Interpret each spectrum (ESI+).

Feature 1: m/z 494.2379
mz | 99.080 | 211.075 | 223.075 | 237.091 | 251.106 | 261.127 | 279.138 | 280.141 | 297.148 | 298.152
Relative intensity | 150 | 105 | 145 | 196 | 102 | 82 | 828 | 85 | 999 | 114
ion | C6H11O+ | C14H11O2+ | C15H11O2+ | C16H13O2+ | C17H15O2+ | C19H17O+ | - | - | C19H21O3+ | -
Result: C25H36NO9+; most likely C25H32O9 as [M+NH4]+. No structure assigned. Estimated probability 0.99. It comes off at 3.7 min.

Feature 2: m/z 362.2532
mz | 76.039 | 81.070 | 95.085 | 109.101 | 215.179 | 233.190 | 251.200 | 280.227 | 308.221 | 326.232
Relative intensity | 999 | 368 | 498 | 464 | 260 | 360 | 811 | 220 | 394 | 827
ion | C2H6NO2+ | C6H9+ | C7H11+ | C8H13+ | C16H23+ | C16H25O+ | C16H27O2+ | C17H30NO2+ (loss of CH6O4) | C18H30NO3+ (loss of 3 H2O) | C18H32NO4+ (loss of 2 H2O)
Result: C18H36NO6+; most likely C18H35NO6 as [M+H]+. No structure assigned. Class: Carboxylic acids and derivatives. Estimated probability 0.99. It comes off at 3.7 min.
Structure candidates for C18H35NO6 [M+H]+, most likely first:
- 16% O=C(O)CNC(=O)CCCCCCCC(O)C(O)CCCCCCO (in silico)
- 84% not listed

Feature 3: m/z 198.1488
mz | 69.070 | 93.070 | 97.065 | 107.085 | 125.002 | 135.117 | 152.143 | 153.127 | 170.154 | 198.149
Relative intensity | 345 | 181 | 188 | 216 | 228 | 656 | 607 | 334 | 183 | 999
ion | C5H9+ | C7H9+ | C6H9O+ | C8H11+ (loss of C3H9NO2) | - | C10H15+ (loss of CH5NO2) | C10H18N+ (loss of CH2O2) | C10H17O+ (loss of CH3NO) | C10H20NO+ (loss of CO) | C11H20NO2+ (precursor)
Result: Ion formula C11H20NO2+; adduct and structure open. Estimated probability 0.98. It comes off at 3.8 min.

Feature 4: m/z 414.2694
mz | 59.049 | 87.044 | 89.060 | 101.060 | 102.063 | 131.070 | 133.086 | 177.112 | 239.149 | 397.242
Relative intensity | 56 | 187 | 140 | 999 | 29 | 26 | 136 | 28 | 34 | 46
ion | C3H7O+ | C4H7O2+ | C4H9O2+ | C5H9O2+ | - | - | C6H13O3+ | - | - | C18H37O9+ (loss of NH3)
Result: C18H40NO9+; most likely C18H36O9 as [M+NH4]+. No structure assigned. Estimated probability 0.97. It comes off at 3.7 min.

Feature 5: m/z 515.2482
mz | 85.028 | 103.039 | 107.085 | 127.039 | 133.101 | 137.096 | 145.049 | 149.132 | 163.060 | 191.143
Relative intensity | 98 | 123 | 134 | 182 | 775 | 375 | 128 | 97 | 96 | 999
ion | C4H5O2+ | - | C8H11+ | - | C10H13+ | C9H13O+ | C6H9O4+ | C11H17+ | - | C13H19O+
Result: Level 3: related to the [M+H]+ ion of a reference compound, CC1=C(C=CC(C)OC2OC(CO)C(O)C(O)C2OC2OCC(O)(CO)C2O)C(C)(C)CC(=O)C1, with +C (+12.0000 Da). Ion C25H39O11+, neutral C25H38O11. The formula is firmer than the structure. It comes off at 3.7 min.

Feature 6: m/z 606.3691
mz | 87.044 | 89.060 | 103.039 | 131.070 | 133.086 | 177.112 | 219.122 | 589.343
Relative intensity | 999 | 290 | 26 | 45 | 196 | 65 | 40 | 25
ion | C4H7O2+ | C4H9O2+ | - | C6H11O3+ | C6H13O3+ | C8H17O4+ | C10H19O5+ | -
Result: C26H56NO14+; most likely C26H52O14 as [M+NH4]+. No structure assigned. Class: Carboxylic acids and derivatives. Estimated probability 1.00. It comes off at 3.6 min.
Structure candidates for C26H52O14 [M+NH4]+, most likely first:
- 23% CC(=O)OCCOCCOCCOCCOCCOCCOCCOCCOCCOCCOCCOCCO (in silico)
- 77% not listed

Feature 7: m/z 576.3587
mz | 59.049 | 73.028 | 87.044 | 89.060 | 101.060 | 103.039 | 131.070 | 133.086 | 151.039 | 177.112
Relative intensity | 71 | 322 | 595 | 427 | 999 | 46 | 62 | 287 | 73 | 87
ion | C3H7O+ | C3H5O2+ | C4H7O2+ | C4H9O2+ | C5H9O2+ | C4H7O3+ | C6H11O3+ | C6H13O3+ | C8H7O3+ | C8H17O4+
Result: C25H54NO13+; most likely C25H50O13 as [M+NH4]+. No structure assigned. Estimated probability 0.94. It comes off at 3.8 min.
Structure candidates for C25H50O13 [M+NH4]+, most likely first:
- 7% COC(=O)CCCOCCOCCOCCOCCOCCOCCOCCOCCOCCOCCO (in silico)
- 5% CCOC(=O)CCOCCOCCOCCOCCOCCOCCOCCOCCOCCOCCO
- 3% COCCOCCOCCOCCOCCOCCOCCOCCOCCOCCOCCC(=O)OC
- 85% not listed

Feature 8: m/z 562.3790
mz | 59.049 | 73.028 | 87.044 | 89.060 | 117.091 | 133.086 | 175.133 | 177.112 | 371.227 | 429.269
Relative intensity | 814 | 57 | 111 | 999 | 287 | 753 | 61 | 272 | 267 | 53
ion | C3H7O+ | C3H5O2+ | C4H7O2+ | C4H9O2+ | C6H13O2+ | C6H13O3+ | C9H19O3+ | C8H17O4+ | C16H35O9+ | C19H41O10+
Result: C25H56NO12+; most likely C25H52O12 as [M+NH4]+. No structure assigned. Class: Organooxygen compounds. Estimated probability 0.99. It comes off at 3.7 min.
Structure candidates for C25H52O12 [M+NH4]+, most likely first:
- 13% CC(CO)OCC(C)OCC(C)OCCOCCOCCOCCOCCOCCOCCOCCO (in silico)
- 87% not listed

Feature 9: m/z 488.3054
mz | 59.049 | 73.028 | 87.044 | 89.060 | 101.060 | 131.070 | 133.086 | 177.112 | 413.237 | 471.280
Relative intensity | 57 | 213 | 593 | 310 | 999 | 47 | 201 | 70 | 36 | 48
ion | C3H7O+ | C3H5O2+ | C4H7O2+ | C4H9O2+ | C5H9O2+ | C6H11O3+ | C6H13O3+ | C8H17O4+ | - | C21H43O11+ (loss of NH3)
Result: C21H46NO11+; most likely C21H42O11 as [M+NH4]+. No structure assigned. Estimated probability 0.93. It comes off at 3.6 min.

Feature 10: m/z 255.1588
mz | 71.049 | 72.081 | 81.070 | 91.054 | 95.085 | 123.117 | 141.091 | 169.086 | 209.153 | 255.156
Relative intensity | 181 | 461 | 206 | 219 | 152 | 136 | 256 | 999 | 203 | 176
ion | C4H7O+ | - | C6H9+ | C7H7+ | C7H11+ | C9H15+ | C8H13O2+ | C9H13O3+ (loss of C5H10O) | C13H21O2+ (loss of CH2O2) | C14H23O4+ (precursor)
Result: Ion formula C14H23O4+; adduct and structure open. May be an in-source fragment. Estimated probability 0.97. It comes off at 3.9 min.

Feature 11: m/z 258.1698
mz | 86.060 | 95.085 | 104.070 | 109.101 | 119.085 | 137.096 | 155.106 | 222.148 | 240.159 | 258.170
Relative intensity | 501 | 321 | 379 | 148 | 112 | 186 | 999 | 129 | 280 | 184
ion | C4H8NO+ | C7H11+ | C4H10NO2+ | C8H13+ | C9H11+ | C9H13O+ | C9H15O2+ | C13H20NO2+ (loss of 2 H2O) | C13H22NO3+ (loss of H2O) | C13H24NO4+ (precursor)
Result: C13H24NO4+; most likely C13H23NO4 as [M+H]+. No structure assigned. Estimated probability 0.89. It comes off at 3.9 min.

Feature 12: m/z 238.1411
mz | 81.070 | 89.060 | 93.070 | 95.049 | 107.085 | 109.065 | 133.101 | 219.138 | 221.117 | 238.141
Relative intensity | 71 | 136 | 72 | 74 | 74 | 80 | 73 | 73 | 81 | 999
ion | C6H9+ | - | C7H9+ | C6H7O+ | C8H11+ | C7H9O+ | C10H13+ | - | - | C11H21NNaO3+ (precursor)
Result: C11H21NNaO3+; most likely C11H21NO3 as [M+Na]+. No structure assigned. This ion alone may not settle the call. Estimated probability 0.93. It comes off at 3.8 min.

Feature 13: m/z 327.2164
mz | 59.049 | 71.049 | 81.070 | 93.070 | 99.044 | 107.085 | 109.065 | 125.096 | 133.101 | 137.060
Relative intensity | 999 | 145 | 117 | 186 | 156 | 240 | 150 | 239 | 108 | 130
ion | C3H7O+ | C4H7O+ | C6H9+ | C7H9+ | C5H7O2+ | C8H11+ | C7H9O+ | C8H13O+ | C10H13+ | C8H9O2+
Result: C18H31O5+; most likely C18H30O5 as [M+H]+. No structure assigned. Estimated probability 0.84. It comes off at 3.7 min.

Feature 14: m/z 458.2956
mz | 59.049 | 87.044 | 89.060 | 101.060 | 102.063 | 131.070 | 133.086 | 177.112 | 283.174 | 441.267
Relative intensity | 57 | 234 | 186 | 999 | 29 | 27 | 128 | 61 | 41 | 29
ion | C3H7O+ | C4H7O2+ | C4H9O2+ | C5H9O2+ | - | - | C6H13O3+ | C8H17O4+ | C12H27O7+ | -
Result: C20H44NO10+; most likely C20H40O10 as [M+NH4]+. No structure assigned. Estimated probability 0.96. It comes off at 3.8 min.

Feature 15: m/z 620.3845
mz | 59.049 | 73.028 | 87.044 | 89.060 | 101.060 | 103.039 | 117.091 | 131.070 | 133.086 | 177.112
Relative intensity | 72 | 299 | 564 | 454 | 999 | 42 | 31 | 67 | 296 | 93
ion | C3H7O+ | C3H5O2+ | C4H7O2+ | C4H9O2+ | C5H9O2+ | C4H7O3+ | - | C6H11O3+ | C6H13O3+ | C8H17O4+
Result: C27H58NO14+; most likely C27H54O14 as [M+NH4]+. No structure assigned. Estimated probability 0.96. It comes off at 3.8 min.
Structure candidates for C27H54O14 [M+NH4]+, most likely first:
- 51% CCOC(=O)CCOCCOCCOCCOCCOCCOCCOCCOCCOCCOCCOCCO
- 3% CCC(=O)OCCOCCOCCOCCOCCOCCOCCOCCOCCOCCOCCOCCO (in silico)
- 46% not listed

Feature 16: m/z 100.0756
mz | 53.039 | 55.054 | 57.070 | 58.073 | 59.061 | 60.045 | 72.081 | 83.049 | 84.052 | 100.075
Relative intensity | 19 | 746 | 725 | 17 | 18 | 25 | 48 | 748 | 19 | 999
ion | - | C4H7+ (loss of CH3NO) | C4H9+ (loss of HNCO) | - | - | - | C4H10N+ (loss of CO) | C5H7O+ (loss of NH3) | - | C5H10NO+ (precursor)
Result: Ion formula C5H10NO+; adduct and structure open. Estimated probability 1.00. It comes off at 3.5 min.

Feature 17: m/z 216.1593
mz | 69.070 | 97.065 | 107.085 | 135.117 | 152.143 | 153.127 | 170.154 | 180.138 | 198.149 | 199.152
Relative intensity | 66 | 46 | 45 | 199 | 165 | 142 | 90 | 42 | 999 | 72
ion | C5H9+ | C6H9O+ | C8H11+ | C10H15+ (loss of CH7NO3) | C10H18N+ (loss of CH2O2 + H2O) | C10H17O+ (loss of CH5NO2) | C10H20NO+ (loss of CH2O2) | C11H18NO+ (loss of 2 H2O) | C11H20NO2+ (loss of H2O) | -
Result: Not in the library, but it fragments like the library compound (CCCC(C)CC(CN)CC(=O)O) offset by +27.9949 = +CO. That gives C11H21NO3 ([M+H]+). The formula is firmer than the structure. It comes off at 3.8 min.

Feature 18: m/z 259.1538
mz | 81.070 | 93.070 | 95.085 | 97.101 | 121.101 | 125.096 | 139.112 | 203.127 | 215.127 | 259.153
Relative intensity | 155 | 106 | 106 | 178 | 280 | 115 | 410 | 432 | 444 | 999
ion | C6H9+ | C7H9+ | C7H11+ | C7H13+ | C9H13+ | C8H13O+ | C9H15O+ | C10H19O4+ (loss of C3H4O) | C11H19O4+ (loss of C2H4O) | C13H23O5+ (precursor)
Result: Tentative composition C13H23O5+. Estimated probability 0.56. It comes off at 3.8 min.
Structure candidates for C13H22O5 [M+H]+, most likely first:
- 21% 10-(oxiran-2-ylmethoxy)-10-oxodecanoic acid, O=C(O)CCCCCCCCC(=O)OCC1CO1
- 79% not listed

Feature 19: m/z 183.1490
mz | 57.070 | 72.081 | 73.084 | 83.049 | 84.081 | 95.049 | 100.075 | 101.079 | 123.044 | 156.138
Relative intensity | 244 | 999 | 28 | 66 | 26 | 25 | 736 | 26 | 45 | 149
ion | C4H9+ | C4H10N+ | - | C5H7O+ | - | - | C5H10NO+ (loss of C5H9N) | - | - | C9H18NO+ (loss of HCN)
Result: Ion formula C10H19N2O+; adduct and structure open. Estimated probability 1.00. It comes off at 3.6 min.

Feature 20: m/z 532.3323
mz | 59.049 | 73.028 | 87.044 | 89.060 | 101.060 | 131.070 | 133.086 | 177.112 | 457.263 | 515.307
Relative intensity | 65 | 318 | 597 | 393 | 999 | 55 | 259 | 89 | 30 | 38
ion | C3H7O+ | C3H5O2+ | C4H7O2+ | C4H9O2+ | C5H9O2+ | C6H11O3+ | C6H13O3+ | C8H17O4+ | - | -
Result: C23H50NO12+; most likely C23H46O12 as [M+NH4]+. No structure assigned. Estimated probability 0.92. It comes off at 3.7 min.
Structure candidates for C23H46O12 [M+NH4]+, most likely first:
- 4% COC(=O)CCCOCCOCCOCCOCCOCCOCCOCCOCCOCCO (in silico)
- 4% CCOC(=O)CCOCCOCCOCCOCCOCCOCCOCCOCCOCCO
- 3% OCCOCCOCCOCCOCCOCCOCCOCCOCCOCCOCC1CO1
- 89% not listed

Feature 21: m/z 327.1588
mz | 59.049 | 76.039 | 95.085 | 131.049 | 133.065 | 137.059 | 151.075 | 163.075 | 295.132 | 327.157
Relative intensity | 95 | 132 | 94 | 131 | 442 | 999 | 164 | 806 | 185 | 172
ion | C3H7O+ | - | C7H11+ | C9H7O+ | C9H9O+ | C8H9O2+ | C9H11O2+ | C10H11O2+ | C19H19O3+ (loss of CH4O) | C20H23O4+ (precursor)
Result: Ion formula C20H23O4+; adduct and structure open. Estimated probability 1.00. It comes off at 3.7 min.

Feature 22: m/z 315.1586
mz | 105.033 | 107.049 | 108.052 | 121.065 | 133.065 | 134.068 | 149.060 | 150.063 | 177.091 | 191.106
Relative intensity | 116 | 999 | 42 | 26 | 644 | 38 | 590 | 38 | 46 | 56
ion | - | C7H7O+ | - | C8H9O+ | C9H9O+ | - | - | - | - | -
Result: C19H22O4, [M+H]+: Platyphyllonol or an isomer (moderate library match). O=C(CCc1ccc(O)cc1)CC(O)CCc1ccc(O)cc1 Alternative with the same formula: 1-(3,4-dihydroxyphenyl)-7-(4-hydroxyphenyl)heptan-3-one (O=C(CCCCc1ccc(O)cc1)CCc1ccc(O)c(O)c1). (Phenylpropanoids and polyketides > Diarylheptanoids). It comes off at 3.6 min.

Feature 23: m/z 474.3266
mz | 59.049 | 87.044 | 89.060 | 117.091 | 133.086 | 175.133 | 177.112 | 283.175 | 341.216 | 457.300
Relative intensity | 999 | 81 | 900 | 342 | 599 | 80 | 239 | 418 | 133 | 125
ion | C3H7O+ | C4H7O2+ | C4H9O2+ | C6H13O2+ | C6H13O3+ | C9H19O3+ | C8H17O4+ | C12H27O7+ | C15H33O8+ | C21H45O10+ (loss of NH3)
Result: C21H48NO10+; most likely C21H44O10 as [M+NH4]+. No structure assigned. Class: Organooxygen compounds. Estimated probability 0.91. It comes off at 3.6 min.
Structure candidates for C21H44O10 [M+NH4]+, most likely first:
- 12% CC(CO)OCC(C)OCC(C)OCCOCCOCCOCCOCCOCCO (in silico)
- 4% CC(O)COC(C)COC(C)COCCOCCOCCOCCOCCOCCO (in silico)
- 84% not listed

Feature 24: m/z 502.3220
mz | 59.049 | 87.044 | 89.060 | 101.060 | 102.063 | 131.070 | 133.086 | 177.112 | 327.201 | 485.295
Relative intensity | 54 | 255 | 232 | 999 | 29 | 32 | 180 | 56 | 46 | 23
ion | C3H7O+ | C4H7O2+ | C4H9O2+ | C5H9O2+ | - | - | C6H13O3+ | C8H17O4+ | C14H31O8+ | -
Result: C22H48NO11+; most likely C22H44O11 as [M+NH4]+. No structure assigned. Estimated probability 0.90. It comes off at 3.9 min.
Structure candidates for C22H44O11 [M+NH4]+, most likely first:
- 9% CCOC(=O)CCOCCOCCOCCOCCOCCOCCOCCOCCOC
- 3% COCCOCCOCCOCCOCCOCCOCCOCCOCCCC(=O)OC (in silico)
- 88% not listed

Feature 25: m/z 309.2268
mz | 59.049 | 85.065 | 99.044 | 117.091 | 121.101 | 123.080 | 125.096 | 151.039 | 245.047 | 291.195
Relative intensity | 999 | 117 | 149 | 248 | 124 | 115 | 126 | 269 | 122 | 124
ion | C3H7O+ | C5H9O+ | C5H7O2+ | C6H13O2+ | C9H13+ | C8H11O+ | C8H13O+ | - | - | -
Result: C15H33O6+; most likely C15H32O6 as [M+H]+. No structure assigned. Class: Organooxygen compounds. Estimated probability 0.98. It comes off at 3.7 min.
Structure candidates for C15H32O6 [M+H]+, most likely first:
- 12% PPG (5), CC(O)COC(C)COC(C)COC(C)COC(C)CO
- 88% not listed

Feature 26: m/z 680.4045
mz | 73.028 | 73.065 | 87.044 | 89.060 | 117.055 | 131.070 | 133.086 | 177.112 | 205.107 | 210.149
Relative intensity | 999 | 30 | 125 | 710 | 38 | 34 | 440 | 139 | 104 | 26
ion | C3H5O2+ | - | C4H7O2+ | C4H9O2+ | - | - | C6H13O3+ | C8H17O4+ | C9H17O5+ | -
Result: C29H62NO16+; most likely C29H58O16 as [M+NH4]+. No structure assigned. Class: Carboxylic acids and derivatives. Estimated probability 0.91. It comes off at 3.7 min.
Structure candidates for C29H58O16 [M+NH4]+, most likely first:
- 18% O=COCCOCCOCCOCCOCCOCCOCCOCCOCCOCCOCCOCCOCCOCCO (in silico)
- 7% O=C(O)CCOCCOCCOCCOCCOCCOCCOCCOCCOCCOCCOCCOCCOCCO
- 4% COC(=O)COCCOCCOCCOCCOCCOCCOCCOCCOCCOCCOCCOCCOCCO
- 71% not listed

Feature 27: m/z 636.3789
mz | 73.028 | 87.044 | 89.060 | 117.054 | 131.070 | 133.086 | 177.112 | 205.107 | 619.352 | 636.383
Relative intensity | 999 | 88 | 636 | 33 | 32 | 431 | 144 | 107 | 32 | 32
ion | C3H5O2+ | C4H7O2+ | C4H9O2+ | - | - | C6H13O3+ | C8H17O4+ | C9H17O5+ | - | C27H58NO15+ (precursor)
Result: C27H58NO15+; most likely C27H54O15 as [M+NH4]+. No structure assigned. Class: Carboxylic acids and derivatives. Estimated probability 0.98. It comes off at 3.6 min.
Structure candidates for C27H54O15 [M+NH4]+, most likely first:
- 16% O=C(O)CCOCCOCCOCCOCCOCCOCCOCCOCCOCCOCCOCCOCCO
- 11% O=COCCOCCOCCOCCOCCOCCOCCOCCOCCOCCOCCOCCOCCO (in silico)
- 7% COC(=O)COCCOCCOCCOCCOCCOCCOCCOCCOCCOCCOCCOCCO
- 66% not listed

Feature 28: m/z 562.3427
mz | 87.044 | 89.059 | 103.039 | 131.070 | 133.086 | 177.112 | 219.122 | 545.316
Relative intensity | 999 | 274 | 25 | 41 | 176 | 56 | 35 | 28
ion | C4H7O2+ | C4H9O2+ | - | C6H11O3+ | C6H13O3+ | C8H17O4+ | - | -
Result: C24H52NO13+; most likely C24H48O13 as [M+NH4]+. No structure assigned. Class: Organooxygen compounds. Estimated probability 1.00. It comes off at 3.5 min.
Structure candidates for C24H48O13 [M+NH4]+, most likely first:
- 22% CC(=O)OCCOCCOCCOCCOCCOCCOCCOCCOCCOCCOCCO (in silico)
- 78% not listed

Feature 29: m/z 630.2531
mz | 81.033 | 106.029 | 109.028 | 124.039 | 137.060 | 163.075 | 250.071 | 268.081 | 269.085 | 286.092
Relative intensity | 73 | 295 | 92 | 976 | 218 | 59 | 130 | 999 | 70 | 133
ion | C5H5O+ | C6H4NO+ | C6H5O2+ | C6H6NO2+ | C8H9O2+ | C10H11O2+ | C12H12NO5+ | C12H14NO6+ | - | C12H16NO7+
Result: Ion formula C32H40NO12+; adduct and structure open. Estimated probability 0.99. It comes off at 3.7 min.

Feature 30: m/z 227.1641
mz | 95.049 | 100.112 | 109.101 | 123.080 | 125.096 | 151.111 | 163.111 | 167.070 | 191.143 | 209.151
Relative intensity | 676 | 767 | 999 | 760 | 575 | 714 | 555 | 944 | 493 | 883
ion | C6H7O+ | - | C8H13+ | C8H11O+ | C8H13O+ | C10H15O+ (loss of C3H8O2) | C11H15O+ (loss of C2H8O2) | - | C13H19O+ (loss of 2 H2O) | -
Result: C13H23O3+; most likely C13H22O3 as [M+H]+. No structure assigned. Estimated probability 0.97. It comes off at 3.9 min.

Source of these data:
Source given for the study: built environment
MS platform: Q Exactive
Surface location: building_door_handle
Setting: office building
Method: C18 positive ESI Q Exactive Plus
Material: metal surface swab
Extract: 50% ethanol
Project: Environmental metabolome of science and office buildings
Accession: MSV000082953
